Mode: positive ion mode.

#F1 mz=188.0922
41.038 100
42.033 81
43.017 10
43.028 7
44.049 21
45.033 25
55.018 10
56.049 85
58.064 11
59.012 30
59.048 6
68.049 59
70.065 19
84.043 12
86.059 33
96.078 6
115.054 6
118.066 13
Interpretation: Composition C8H14NO4+; not identified further. Retention time: 8.9 min.
Peak formulas, by exact mass: 41.038 = C3H5+; 42.033 = C2H4N+; 43.017 = C2H3O+; 44.049 = C2H6N+; 45.033 = C2H5O+; 55.018 = C3H3O+; 56.049 = C3H6N+; 58.064 = C3H8N+; 59.012 = C2H3O2+; 59.048 = C3H7O+; 68.049 = C4H6N+; 70.065 = C4H8N+; 84.043 = C4H6NO+; 86.059 = C4H8NO+

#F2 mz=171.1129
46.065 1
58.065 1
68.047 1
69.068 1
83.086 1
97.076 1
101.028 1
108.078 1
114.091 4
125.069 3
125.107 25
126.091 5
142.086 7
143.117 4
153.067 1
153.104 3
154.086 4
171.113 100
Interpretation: Composition C8H15N2O2+; not identified further. Likely class: Carboxylic acids and derivatives. Retention time: 8.9 min.
Peak formulas, by exact mass: 114.091 = C6H12NO+ (C2H3NO lost); 125.107 = C7H13N2+ (CH2O2 lost); 126.091 = C7H12NO+ (CH3NO lost); 142.086 = C7H12NO2+ (CH3N lost); 143.117 = C7H15N2O+ (CO lost); 154.086 = C8H12NO2+ (NH3 lost); 171.113 = C8H15N2O2+ (precursor)

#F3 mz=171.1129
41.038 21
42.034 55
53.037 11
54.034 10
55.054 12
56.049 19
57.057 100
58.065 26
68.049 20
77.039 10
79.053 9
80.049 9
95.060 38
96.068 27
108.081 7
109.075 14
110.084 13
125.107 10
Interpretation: C8H15N2O2+; most likely C8H14N2O2 as [M+H]+. No structure assigned. Retention time: 8.9 min.
Peak formulas, by exact mass: 41.038 = C3H5+; 42.034 = C2H4N+; 54.034 = C3H4N+; 55.054 = C4H7+; 56.049 = C3H6N+; 58.065 = C3H8N+; 68.049 = C4H6N+; 77.039 = C6H5+ (C2H10N2O2 lost); 79.053 = C6H7+ (C2H8N2O2 lost); 80.049 = C5H6N+ (C3H9NO2 lost); 95.060 = C5H7N2+ (C3H8O2 lost); 108.081 = C7H10N+ (CH5NO2 lost); 109.075 = C6H9N2+ (C2H6O2 lost); 125.107 = C7H13N2+ (CH2O2 lost)

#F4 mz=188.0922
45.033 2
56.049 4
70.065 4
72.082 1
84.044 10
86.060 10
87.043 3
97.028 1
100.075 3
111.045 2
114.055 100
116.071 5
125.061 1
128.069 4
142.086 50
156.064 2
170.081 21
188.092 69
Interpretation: C8H14NO4+; most likely C8H13NO4 as [M+H]+. No structure assigned. Retention time: 9.0 min.
Peak formulas, by exact mass: 84.044 = C4H6NO+; 86.060 = C4H8NO+; 114.055 = C5H8NO2+ (C3H6O2 lost); 116.071 = C5H10NO2+ (C3H4O2 lost); 142.086 = C7H12NO2+ (CH2O2 lost); 170.081 = C8H12NO3+ (H2O lost); 188.092 = C8H14NO4+ (precursor)

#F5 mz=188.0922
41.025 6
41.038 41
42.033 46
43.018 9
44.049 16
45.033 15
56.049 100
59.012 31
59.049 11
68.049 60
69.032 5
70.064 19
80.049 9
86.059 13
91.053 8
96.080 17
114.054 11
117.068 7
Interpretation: Composition C8H14NO4+; not identified further. Retention time: 9.0 min.
Peak formulas, by exact mass: 41.038 = C3H5+; 42.033 = C2H4N+; 43.018 = C2H3O+; 44.049 = C2H6N+; 45.033 = C2H5O+; 56.049 = C3H6N+; 59.012 = C2H3O2+; 59.049 = C3H7O+; 68.049 = C4H6N+; 69.032 = C4H5O+; 70.064 = C4H8N+; 80.049 = C5H6N+; 86.059 = C4H8NO+; 96.080 = C6H10N+ (C2H4O4 lost); 114.054 = C5H8NO2+ (C3H6O2 lost)

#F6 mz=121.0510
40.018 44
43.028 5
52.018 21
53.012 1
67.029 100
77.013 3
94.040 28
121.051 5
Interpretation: Putatively Purine (C5H4N4, [M+H]+): c1ncc2nc[nH]c2n1. (Imidazopyrimidines). Retention time: 9.0 min.
Peak formulas, by exact mass: 40.018 = C2H2N+ (C3H3N3 lost); 52.018 = C3H2N+ (C2H3N3 lost); 67.029 = C3H3N2+ (C2H2N2 lost); 94.040 = C4H4N3+ (HCN lost); 121.051 = C5H5N4+ (precursor)

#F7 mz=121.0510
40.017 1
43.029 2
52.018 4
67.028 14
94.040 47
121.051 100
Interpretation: Neutral formula C5H4N4 ([M+H]+); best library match Purine, SMILES c1ncnc2[nH]cnc12. Compound class: Organoheterocyclic compounds > Imidazopyrimidines. Retention time: 9.1 min.
Peak formulas, by exact mass: 40.017 = C2H2N+ (C3H3N3 lost); 52.018 = C3H2N+ (C2H3N3 lost); 67.028 = C3H3N2+ (C2H2N2 lost); 94.040 = C4H4N3+ (HCN lost); 121.051 = C5H5N4+ (precursor)

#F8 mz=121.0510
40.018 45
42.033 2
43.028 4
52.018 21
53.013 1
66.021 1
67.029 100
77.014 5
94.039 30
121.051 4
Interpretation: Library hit: Purine; C5H4N4; [M+H]+; c1ncc2nc[nH]c2n1. Class: Organoheterocyclic compounds > Imidazopyrimidines. Retention time: 9.1 min.
Peak formulas, by exact mass: 40.018 = C2H2N+ (C3H3N3 lost); 52.018 = C3H2N+ (C2H3N3 lost); 67.029 = C3H3N2+ (C2H2N2 lost); 94.039 = C4H4N3+ (HCN lost); 121.051 = C5H5N4+ (precursor)

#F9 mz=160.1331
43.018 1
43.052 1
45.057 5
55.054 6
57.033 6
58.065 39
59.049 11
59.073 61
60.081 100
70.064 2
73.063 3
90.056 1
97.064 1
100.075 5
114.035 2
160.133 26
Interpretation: Composition C8H18NO2+; not identified further. Retention time: 9.1 min.
Peak formulas, by exact mass: 55.054 = C4H7+; 57.033 = C3H5O+; 58.065 = C3H8N+; 59.049 = C3H7O+; 60.081 = C3H10N+; 100.075 = C5H10NO+ (C3H8O lost); 160.133 = C8H18NO2+ (precursor)

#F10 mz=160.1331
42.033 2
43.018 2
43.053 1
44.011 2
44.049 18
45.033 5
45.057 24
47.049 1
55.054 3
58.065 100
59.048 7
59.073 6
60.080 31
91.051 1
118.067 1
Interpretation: Composition C8H18NO2+; not identified further. Likely class: Carboxylic acids and derivatives. Retention time: 9.1 min.
Peak formulas, by exact mass: 44.049 = C2H6N+; 45.033 = C2H5O+; 58.065 = C3H8N+; 60.080 = C3H10N+

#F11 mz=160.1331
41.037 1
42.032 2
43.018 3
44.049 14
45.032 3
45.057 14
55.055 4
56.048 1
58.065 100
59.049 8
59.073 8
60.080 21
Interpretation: Composition C8H18NO2+; not identified further. Likely class: Carboxylic acids and derivatives. Retention time: 9.1 min.
Peak formulas, by exact mass: 44.049 = C2H6N+; 55.055 = C4H7+; 58.065 = C3H8N+; 59.049 = C3H7O+; 60.080 = C3H10N+

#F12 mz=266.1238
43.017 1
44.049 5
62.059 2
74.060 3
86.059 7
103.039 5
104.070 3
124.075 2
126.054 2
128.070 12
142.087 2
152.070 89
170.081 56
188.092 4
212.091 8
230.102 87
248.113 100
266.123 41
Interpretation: C10H20NO7+; most likely C10H19NO7 as [M+H]+. No structure assigned. Retention time: 9.2 min.
Peak formulas, by exact mass: 44.049 = C2H6N+; 86.059 = C4H8NO+; 103.039 = C4H7O3+; 128.070 = C6H10NO2+; 152.070 = C8H10NO2+; 170.081 = C8H12NO3+ (C2H8O4 lost); 212.091 = C10H14NO4+ (3 H2O lost); 230.102 = C10H16NO5+ (2 H2O lost); 248.113 = C10H18NO6+ (H2O lost); 266.123 = C10H20NO7+ (precursor)

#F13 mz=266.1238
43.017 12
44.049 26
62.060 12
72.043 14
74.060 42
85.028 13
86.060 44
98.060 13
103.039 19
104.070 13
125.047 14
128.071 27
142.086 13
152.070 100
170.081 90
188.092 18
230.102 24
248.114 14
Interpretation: Composition C10H20NO7+; not identified further. Retention time: 9.2 min.
Peak formulas, by exact mass: 43.017 = C2H3O+; 44.049 = C2H6N+; 62.060 = C2H8NO+; 72.043 = C3H6NO+; 74.060 = C3H8NO+; 85.028 = C4H5O2+; 86.060 = C4H8NO+; 98.060 = C5H8NO+; 103.039 = C4H7O3+; 104.070 = C4H10NO2+; 125.047 = C6H7NO2+•; 128.071 = C6H10NO2+; 142.086 = C7H12NO2+; 152.070 = C8H10NO2+; 170.081 = C8H12NO3+ (C2H8O4 lost); 188.092 = C8H14NO4+ (C2H6O3 lost); 230.102 = C10H16NO5+ (2 H2O lost)

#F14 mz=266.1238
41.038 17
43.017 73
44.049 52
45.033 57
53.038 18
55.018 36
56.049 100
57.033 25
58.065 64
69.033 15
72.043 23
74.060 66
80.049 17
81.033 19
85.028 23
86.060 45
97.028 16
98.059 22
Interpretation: C10H20NO7+; most likely C10H19NO7 as [M+H]+. No structure assigned. Retention time: 9.2 min.
Peak formulas, by exact mass: 41.038 = C3H5+; 43.017 = C2H3O+; 44.049 = C2H6N+; 45.033 = C2H5O+; 53.038 = C4H5+; 55.018 = C3H3O+; 56.049 = C3H6N+; 57.033 = C3H5O+; 58.065 = C3H8N+; 69.033 = C4H5O+; 72.043 = C3H6NO+; 74.060 = C3H8NO+; 80.049 = C5H6N+; 81.033 = C5H5O+; 85.028 = C4H5O2+; 86.060 = C4H8NO+; 97.028 = C5H5O2+; 98.059 = C5H8NO+
Ranked candidates for C10H19NO7 [M+H]+: CC(=O)N(CCO)C1C(O)OC(CO)C(O)C1O (in silico) 0.15; CC(=O)OC1C(O)COC(O)(CNCCO)C1O (in silico) 0.03; none of these 0.82

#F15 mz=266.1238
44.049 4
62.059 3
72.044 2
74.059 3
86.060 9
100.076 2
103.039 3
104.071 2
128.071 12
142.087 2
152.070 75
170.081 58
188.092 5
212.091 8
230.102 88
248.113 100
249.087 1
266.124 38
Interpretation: C10H20NO7+; most likely C10H19NO7 as [M+H]+. No structure assigned. Retention time: 9.3 min.
Peak formulas, by exact mass: 86.060 = C4H8NO+; 128.071 = C6H10NO2+; 152.070 = C8H10NO2+; 170.081 = C8H12NO3+ (C2H8O4 lost); 188.092 = C8H14NO4+ (C2H6O3 lost); 212.091 = C10H14NO4+ (3 H2O lost); 230.102 = C10H16NO5+ (2 H2O lost); 248.113 = C10H18NO6+ (H2O lost); 266.124 = C10H20NO7+ (precursor)

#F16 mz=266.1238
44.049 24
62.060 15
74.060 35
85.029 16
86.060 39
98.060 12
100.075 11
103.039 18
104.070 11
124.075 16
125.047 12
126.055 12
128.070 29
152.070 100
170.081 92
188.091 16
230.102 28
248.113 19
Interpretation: Composition C10H20NO7+; not identified further. Retention time: 9.3 min.
Peak formulas, by exact mass: 44.049 = C2H6N+; 62.060 = C2H8NO+; 74.060 = C3H8NO+; 85.029 = C4H5O2+; 86.060 = C4H8NO+; 98.060 = C5H8NO+; 100.075 = C5H10NO+; 103.039 = C4H7O3+; 104.070 = C4H10NO2+; 124.075 = C7H10NO+; 125.047 = C6H7NO2+•; 126.055 = C6H8NO2+; 128.070 = C6H10NO2+; 152.070 = C8H10NO2+; 170.081 = C8H12NO3+ (C2H8O4 lost); 188.091 = C8H14NO4+ (C2H6O3 lost); 230.102 = C10H16NO5+ (2 H2O lost); 248.113 = C10H18NO6+ (H2O lost)

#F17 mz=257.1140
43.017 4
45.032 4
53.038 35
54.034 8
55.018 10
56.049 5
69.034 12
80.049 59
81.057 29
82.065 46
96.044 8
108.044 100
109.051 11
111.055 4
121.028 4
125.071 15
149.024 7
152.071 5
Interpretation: Composition C11H17N2O5+; not identified further. Retention time: 9.3 min.
Peak formulas, by exact mass: 43.017 = C2H3O+; 45.032 = C2H5O+; 53.038 = C4H5+; 54.034 = C3H4N+; 55.018 = C3H3O+; 56.049 = C3H6N+; 69.034 = C4H5O+; 80.049 = C5H6N+; 82.065 = C5H8N+; 96.044 = C5H6NO+; 108.044 = C6H6NO+; 109.051 = C6H7NO+•; 111.055 = C5H7N2O+; 121.028 = C7H5O2+; 125.071 = C6H9N2O+; 149.024 = C8H5O3+
Ranked candidates for C11H16N2O5 [M+H]+: 1-(beta-Ribofuranosyl)-1,4-dihydronicotinamide, NC(=O)C1=CN(C2OC(CO)C(O)C2O)C=CC1 0.48; none of these 0.52

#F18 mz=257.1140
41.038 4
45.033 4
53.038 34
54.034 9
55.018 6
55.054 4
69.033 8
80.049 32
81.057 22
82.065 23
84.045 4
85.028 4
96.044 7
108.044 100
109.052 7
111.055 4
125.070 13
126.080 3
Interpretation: Composition C11H17N2O5+; not identified further. Retention time: 9.3 min.
Peak formulas, by exact mass: 41.038 = C3H5+; 53.038 = C4H5+; 54.034 = C3H4N+; 55.018 = C3H3O+; 69.033 = C4H5O+; 80.049 = C5H6N+; 82.065 = C5H8N+; 96.044 = C5H6NO+; 108.044 = C6H6NO+; 111.055 = C5H7N2O+; 125.070 = C6H9N2O+
Ranked candidates for C11H16N2O5 [M+H]+: 1-(beta-Ribofuranosyl)-1,4-dihydronicotinamide, NC(=O)C1=CN(C2OC(CO)C(O)C2O)C=CC1 0.48; none of these 0.52

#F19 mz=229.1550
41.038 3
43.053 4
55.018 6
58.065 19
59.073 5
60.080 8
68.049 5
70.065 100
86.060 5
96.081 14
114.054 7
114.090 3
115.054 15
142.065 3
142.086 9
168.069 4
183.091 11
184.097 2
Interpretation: Composition C11H21N2O3+; not identified further. Likely class: Carboxylic acids and derivatives. Retention time: 9.4 min.
Peak formulas, by exact mass: 55.018 = C3H3O+; 58.065 = C3H8N+; 60.080 = C3H10N+; 68.049 = C4H6N+; 70.065 = C4H8N+; 86.060 = C4H8NO+; 96.081 = C6H10N+; 114.054 = C5H8NO2+; 115.054 = C9H7+; 142.086 = C7H12NO2+ (C4H9NO lost)
Ranked candidates for C11H20N2O3 [M]+: Tmap, CC(C(=O)N1CCCC1C(=O)[O-])[N+](C)(C)C 0.30; none of these 0.70

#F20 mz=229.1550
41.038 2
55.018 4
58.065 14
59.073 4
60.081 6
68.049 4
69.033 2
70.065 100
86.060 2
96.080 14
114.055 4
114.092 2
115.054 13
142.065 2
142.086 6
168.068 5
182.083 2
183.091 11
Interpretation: Composition C11H21N2O3+; not identified further. Likely class: Carboxylic acids and derivatives. Retention time: 9.5 min.
Peak formulas, by exact mass: 55.018 = C3H3O+; 58.065 = C3H8N+; 60.081 = C3H10N+; 70.065 = C4H8N+; 96.080 = C6H10N+; 115.054 = C9H7+; 142.086 = C7H12NO2+ (C4H9NO lost)
Ranked candidates for C11H20N2O3 [M]+: Tmap, CC(C(=O)N1CCCC1C(=O)[O-])[N+](C)(C)C 0.30; none of these 0.70

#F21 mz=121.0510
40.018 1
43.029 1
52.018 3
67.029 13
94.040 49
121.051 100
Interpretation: [M+H]+, C5H4N4, c1ncc2nc[nH]c2n1, Purine [level 2]. Class: Organoheterocyclic compounds > Imidazopyrimidines. Retention time: 9.5 min.
Peak formulas, by exact mass: 40.018 = C2H2N+ (C3H3N3 lost); 52.018 = C3H2N+ (C2H3N3 lost); 67.029 = C3H3N2+ (C2H2N2 lost); 94.040 = C4H4N3+ (HCN lost); 121.051 = C5H5N4+ (precursor)

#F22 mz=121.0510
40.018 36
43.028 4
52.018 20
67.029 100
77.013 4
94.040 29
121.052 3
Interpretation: C5H4N4, seen as [M+H]+. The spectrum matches Purine, c1ncc2nc[nH]c2n1 (MSI level 2). Belongs to Organoheterocyclic compounds / Imidazopyrimidines. Retention time: 9.5 min.
Peak formulas, by exact mass: 40.018 = C2H2N+ (C3H3N3 lost); 52.018 = C3H2N+ (C2H3N3 lost); 67.029 = C3H3N2+ (C2H2N2 lost); 94.040 = C4H4N3+ (HCN lost); 121.052 = C5H5N4+ (precursor)

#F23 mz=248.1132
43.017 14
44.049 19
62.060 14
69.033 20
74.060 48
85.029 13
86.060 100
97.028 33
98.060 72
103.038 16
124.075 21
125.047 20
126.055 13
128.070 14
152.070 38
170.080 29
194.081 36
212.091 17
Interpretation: Composition C10H18NO6+; not identified further. Retention time: 9.5 min.
Peak formulas, by exact mass: 43.017 = C2H3O+; 44.049 = C2H6N+; 62.060 = C2H8NO+; 69.033 = C4H5O+; 74.060 = C3H8NO+; 85.029 = C4H5O2+; 86.060 = C4H8NO+; 97.028 = C5H5O2+; 98.060 = C5H8NO+; 103.038 = C4H7O3+; 124.075 = C7H10NO+; 125.047 = C6H7NO2+•; 126.055 = C6H8NO2+; 128.070 = C6H10NO2+; 152.070 = C8H10NO2+ (C2H8O4 lost); 170.080 = C8H12NO3+ (C2H6O3 lost); 194.081 = C10H12NO3+ (3 H2O lost); 212.091 = C10H14NO4+ (2 H2O lost)

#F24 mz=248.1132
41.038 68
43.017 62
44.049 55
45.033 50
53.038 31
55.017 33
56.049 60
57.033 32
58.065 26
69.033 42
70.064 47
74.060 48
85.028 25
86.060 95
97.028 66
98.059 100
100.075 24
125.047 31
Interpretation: Composition C10H18NO6+; not identified further. Retention time: 9.5 min.
Peak formulas, by exact mass: 41.038 = C3H5+; 43.017 = C2H3O+; 44.049 = C2H6N+; 45.033 = C2H5O+; 53.038 = C4H5+; 55.017 = C3H3O+; 56.049 = C3H6N+; 57.033 = C3H5O+; 58.065 = C3H8N+; 69.033 = C4H5O+; 70.064 = C4H8N+; 74.060 = C3H8NO+; 85.028 = C4H5O2+; 86.060 = C4H8NO+; 97.028 = C5H5O2+; 98.059 = C5H8NO+; 100.075 = C5H10NO+; 125.047 = C6H7NO2+•
Ranked candidates for C10H17NO6 [M+H]+: Linamarin, CC(C)(C#N)OC1OC(CO)C(O)C(O)C1O 0.25; C=CC(=O)N(C)C1C(O)OC(CO)C(O)C1O 0.09; none of these 0.66

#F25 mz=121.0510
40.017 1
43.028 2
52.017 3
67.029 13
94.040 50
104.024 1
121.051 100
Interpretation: Neutral formula C5H4N4 ([M+H]+); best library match Purine, SMILES n1cncc2nc[nH]c12. Compound class: Imidazopyrimidines. Retention time: 9.6 min.
Peak formulas, by exact mass: 40.017 = C2H2N+ (C3H3N3 lost); 52.017 = C3H2N+ (C2H3N3 lost); 67.029 = C3H3N2+ (C2H2N2 lost); 94.040 = C4H4N3+ (HCN lost); 121.051 = C5H5N4+ (precursor)

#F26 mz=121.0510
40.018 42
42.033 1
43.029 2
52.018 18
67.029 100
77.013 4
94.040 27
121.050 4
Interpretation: C5H4N4, seen as [M+H]+. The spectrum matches Purine, n1cncc2nc[nH]c12 (MSI level 2). (Organoheterocyclic compounds > Imidazopyrimidines). Retention time: 9.6 min.
Peak formulas, by exact mass: 40.018 = C2H2N+ (C3H3N3 lost); 52.018 = C3H2N+ (C2H3N3 lost); 67.029 = C3H3N2+ (C2H2N2 lost); 94.040 = C4H4N3+ (HCN lost); 121.050 = C5H5N4+ (precursor)

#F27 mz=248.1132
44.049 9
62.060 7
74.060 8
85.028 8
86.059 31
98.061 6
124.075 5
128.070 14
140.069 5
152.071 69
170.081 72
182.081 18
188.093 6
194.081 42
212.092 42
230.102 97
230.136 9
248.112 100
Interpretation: Composition C10H18NO6+; not identified further. Retention time: 9.6 min.
Peak formulas, by exact mass: 44.049 = C2H6N+; 62.060 = C2H8NO+; 74.060 = C3H8NO+; 85.028 = C4H5O2+; 86.059 = C4H8NO+; 98.061 = C5H8NO+; 124.075 = C7H10NO+; 128.070 = C6H10NO2+; 140.069 = C7H10NO2+; 152.071 = C8H10NO2+ (C2H8O4 lost); 170.081 = C8H12NO3+ (C2H6O3 lost); 182.081 = C9H12NO3+ (CH6O3 lost); 194.081 = C10H12NO3+ (3 H2O lost); 212.092 = C10H14NO4+ (2 H2O lost); 230.102 = C10H16NO5+ (H2O lost); 248.112 = C10H18NO6+ (precursor)

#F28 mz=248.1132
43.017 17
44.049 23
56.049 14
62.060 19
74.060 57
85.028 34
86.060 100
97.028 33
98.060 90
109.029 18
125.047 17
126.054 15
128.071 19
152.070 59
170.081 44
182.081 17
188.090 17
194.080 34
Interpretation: Composition C10H18NO6+; not identified further. Retention time: 9.6 min.
Peak formulas, by exact mass: 43.017 = C2H3O+; 44.049 = C2H6N+; 56.049 = C3H6N+; 62.060 = C2H8NO+; 74.060 = C3H8NO+; 85.028 = C4H5O2+; 86.060 = C4H8NO+; 97.028 = C5H5O2+; 98.060 = C5H8NO+; 109.029 = C6H5O2+; 125.047 = C6H7NO2+•; 126.054 = C6H8NO2+; 128.071 = C6H10NO2+; 152.070 = C8H10NO2+ (C2H8O4 lost); 170.081 = C8H12NO3+ (C2H6O3 lost); 182.081 = C9H12NO3+ (CH6O3 lost); 194.080 = C10H12NO3+ (3 H2O lost)

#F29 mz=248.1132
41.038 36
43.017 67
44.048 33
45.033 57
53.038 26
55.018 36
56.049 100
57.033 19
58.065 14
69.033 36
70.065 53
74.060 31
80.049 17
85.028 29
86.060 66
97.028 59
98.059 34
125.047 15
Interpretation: Composition C10H18NO6+; not identified further. Retention time: 9.6 min.
Peak formulas, by exact mass: 41.038 = C3H5+; 43.017 = C2H3O+; 44.048 = C2H6N+; 45.033 = C2H5O+; 53.038 = C4H5+; 55.018 = C3H3O+; 56.049 = C3H6N+; 57.033 = C3H5O+; 58.065 = C3H8N+; 69.033 = C4H5O+; 70.065 = C4H8N+; 74.060 = C3H8NO+; 80.049 = C5H6N+; 85.028 = C4H5O2+; 86.060 = C4H8NO+; 97.028 = C5H5O2+; 98.059 = C5H8NO+; 125.047 = C6H7NO2+•
Ranked candidates for C10H17NO6 [M+H]+: Linamarin, CC(C)(C#N)OC1OC(CO)C(O)C(O)C1O 0.25; C=CC(=O)N(C)C1C(O)OC(CO)C(O)C1O 0.09; none of these 0.66

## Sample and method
Organism or sample type: Mus musculus
Acquired on: Agilent 6545 series quadrupole
Sample metadata: strain: C57BL/6; material: feces; mouse group: A; time: day 9
Dataset: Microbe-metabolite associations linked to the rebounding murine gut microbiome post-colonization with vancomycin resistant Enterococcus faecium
